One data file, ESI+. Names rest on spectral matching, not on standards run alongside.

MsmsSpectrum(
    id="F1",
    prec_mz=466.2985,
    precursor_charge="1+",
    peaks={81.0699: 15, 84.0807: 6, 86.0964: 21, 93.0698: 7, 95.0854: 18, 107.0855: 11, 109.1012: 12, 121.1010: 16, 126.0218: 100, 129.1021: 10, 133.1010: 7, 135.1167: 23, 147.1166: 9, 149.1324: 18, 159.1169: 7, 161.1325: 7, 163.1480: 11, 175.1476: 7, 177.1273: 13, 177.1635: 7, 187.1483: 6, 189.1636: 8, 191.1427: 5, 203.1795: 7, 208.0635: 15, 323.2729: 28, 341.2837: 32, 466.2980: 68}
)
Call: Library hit: Taurolithocholic acid; C26H45NO5S; [M+H-H2O]+; CC(CCC(=O)NCCS(=O)(=O)O)C1CCC2C3CCC4CC(O)CCC4(C)C3CCC12C. Isomers are not excluded. Observed at 5.2 min.
Fragment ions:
- 81.0699 C6H9+
- 93.0698 C7H9+
- 95.0854 C7H11+
- 107.0855 C8H11+
- 109.1012 C8H13+
- 126.0218 C2H8NO3S+
- 133.1010 C10H13+
- 135.1167 C10H15+
- 147.1166 C11H15+
- 149.1324 C11H17+
- 159.1169 C12H15+
- 161.1325 C12H17+
- 163.1480 C12H19+
- 175.1476 C13H19+
- 177.1273 C12H17O+
- 177.1635 C13H21+
- 187.1483 C14H19+
- 189.1636 C14H21+
- 191.1427 C13H19O+
- 203.1795 C15H23+
- 208.0635 C7H14NO4S+ (*C(C)CCC(=O)NCCS(=O)(=O)O)
- 323.2729 C24H35+
- 341.2837 C24H37O+
- 466.2980 precursor

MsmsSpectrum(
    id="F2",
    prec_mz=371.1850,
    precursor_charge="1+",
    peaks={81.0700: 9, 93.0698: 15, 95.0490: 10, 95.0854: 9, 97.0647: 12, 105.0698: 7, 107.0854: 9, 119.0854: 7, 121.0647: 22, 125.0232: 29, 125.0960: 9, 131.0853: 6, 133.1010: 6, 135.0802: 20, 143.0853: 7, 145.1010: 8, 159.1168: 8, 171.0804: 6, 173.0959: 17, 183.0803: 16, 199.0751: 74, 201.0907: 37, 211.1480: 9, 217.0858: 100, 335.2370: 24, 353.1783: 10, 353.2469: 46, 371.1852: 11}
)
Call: Ion formula C22H27O5+; adduct and structure open. Estimated probability 1.00. Observed at 5.2 min.
Fragment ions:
- 81.0700 C6H9+
- 93.0698 C7H9+
- 95.0490 C6H7O+
- 95.0854 C7H11+
- 97.0647 C6H9O+
- 105.0698 C8H9+
- 107.0854 C8H11+
- 119.0854 C9H11+
- 121.0647 C8H9O+
- 125.0232 C6H5O3+
- 125.0960 C8H13O+
- 131.0853 C10H11+
- 133.1010 C10H13+
- 135.0802 C9H11O+
- 143.0853 C11H11+
- 145.1010 C11H13+
- 159.1168 C12H15+
- 171.0804 C12H11O+
- 173.0959 C12H13O+
- 183.0803 C13H11O+
- 199.0751 C13H11O2+
- 201.0907 C13H13O2+
- 211.1480 C16H19+
- 217.0858 C13H13O3+
- 371.1852 precursor

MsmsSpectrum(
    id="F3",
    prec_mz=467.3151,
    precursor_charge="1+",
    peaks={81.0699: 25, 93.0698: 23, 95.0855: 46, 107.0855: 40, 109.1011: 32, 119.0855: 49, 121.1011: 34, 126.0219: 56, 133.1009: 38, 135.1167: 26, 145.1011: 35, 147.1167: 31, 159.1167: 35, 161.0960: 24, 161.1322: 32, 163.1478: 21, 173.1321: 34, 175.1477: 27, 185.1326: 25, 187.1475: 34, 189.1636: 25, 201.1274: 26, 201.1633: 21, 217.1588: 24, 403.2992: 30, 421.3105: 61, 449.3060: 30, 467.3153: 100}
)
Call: Ion formula C30H43O4+; adduct and structure open. Class: Prenol lipids. Estimated probability 1.00. Observed at 5.2 min.
Fragment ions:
- 81.0699 C6H9+
- 93.0698 C7H9+
- 95.0855 C7H11+
- 107.0855 C8H11+
- 109.1011 C8H13+
- 119.0855 C9H11+
- 133.1009 C10H13+
- 135.1167 C10H15+
- 145.1011 C11H13+
- 147.1167 C11H15+
- 159.1167 C12H15+
- 161.0960 C11H13O+
- 161.1322 C12H17+
- 163.1478 C12H19+
- 173.1321 C13H17+
- 175.1477 C13H19+
- 185.1326 C14H17+
- 187.1475 C14H19+
- 189.1636 C14H21+
- 201.1274 C14H17O+
- 201.1633 C15H21+
- 217.1588 C15H21O+
- 403.2992 C29H39O+ (CH2O2 + H2O lost)
- 421.3105 C29H41O2+ (CH2O2 lost)
- 449.3060 C30H41O3+ (H2O lost)
- 467.3153 precursor

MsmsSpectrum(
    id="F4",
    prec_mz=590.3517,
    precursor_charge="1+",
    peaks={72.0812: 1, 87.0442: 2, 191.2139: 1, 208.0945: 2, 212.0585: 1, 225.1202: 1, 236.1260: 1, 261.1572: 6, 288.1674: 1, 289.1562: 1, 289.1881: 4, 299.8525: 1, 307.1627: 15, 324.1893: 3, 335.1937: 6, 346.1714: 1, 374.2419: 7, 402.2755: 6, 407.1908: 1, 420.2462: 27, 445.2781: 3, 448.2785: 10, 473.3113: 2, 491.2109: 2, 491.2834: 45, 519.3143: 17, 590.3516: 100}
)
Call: Likely formula C28H49N5O7 ([M+Na]+, ion C28H49N5NaO7+). Class: Peptidomimetics. Estimated probability 0.96. Observed at 5.2 min.
Fragment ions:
- 208.0945 C9H15NNaO3+
- 261.1572 C13H22N2NaO2+
- 289.1881 C15H26N2NaO2+
- 307.1627 C14H24N2NaO4+
- 324.1893 C14H27N3NaO4+
- 335.1937 C16H28N2NaO4+
- 374.2419 C19H33N3NaO3+
- 445.2781 C22H38N4NaO4+
- 448.2785 C22H39N3NaO5+
- 473.3113 C26H41N4O4+
- 491.2834 C23H40N4NaO6+ (C5H9NO lost)
- 519.3143 C25H44N4NaO6+ (C3H5NO lost)
- 590.3516 precursor

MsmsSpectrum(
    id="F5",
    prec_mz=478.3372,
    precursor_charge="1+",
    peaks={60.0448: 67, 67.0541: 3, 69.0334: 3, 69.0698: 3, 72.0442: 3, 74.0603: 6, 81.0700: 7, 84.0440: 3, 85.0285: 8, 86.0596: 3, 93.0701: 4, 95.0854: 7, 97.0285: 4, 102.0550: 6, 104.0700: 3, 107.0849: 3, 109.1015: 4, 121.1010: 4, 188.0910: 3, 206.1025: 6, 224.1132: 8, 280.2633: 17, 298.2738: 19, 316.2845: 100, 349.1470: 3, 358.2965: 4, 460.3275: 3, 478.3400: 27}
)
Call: Ion formula C24H48NO8+; adduct and structure open. Estimated probability 0.96. Observed at 5.2 min.
Fragment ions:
- 60.0448 C2H6NO+
- 74.0603 C3H8NO+
- 81.0700 C6H9+
- 85.0285 C4H5O2+
- 95.0854 C7H11+
- 102.0550 C4H8NO2+
- 206.1025 C8H16NO5+
- 224.1132 C8H18NO6+
- 280.2633 C18H34NO+
- 298.2738 C18H36NO2+
- 316.2845 C18H38NO3+
- 478.3400 precursor

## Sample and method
Source given for the study: environmental samples
Acquired on: Q Exactive
Preparation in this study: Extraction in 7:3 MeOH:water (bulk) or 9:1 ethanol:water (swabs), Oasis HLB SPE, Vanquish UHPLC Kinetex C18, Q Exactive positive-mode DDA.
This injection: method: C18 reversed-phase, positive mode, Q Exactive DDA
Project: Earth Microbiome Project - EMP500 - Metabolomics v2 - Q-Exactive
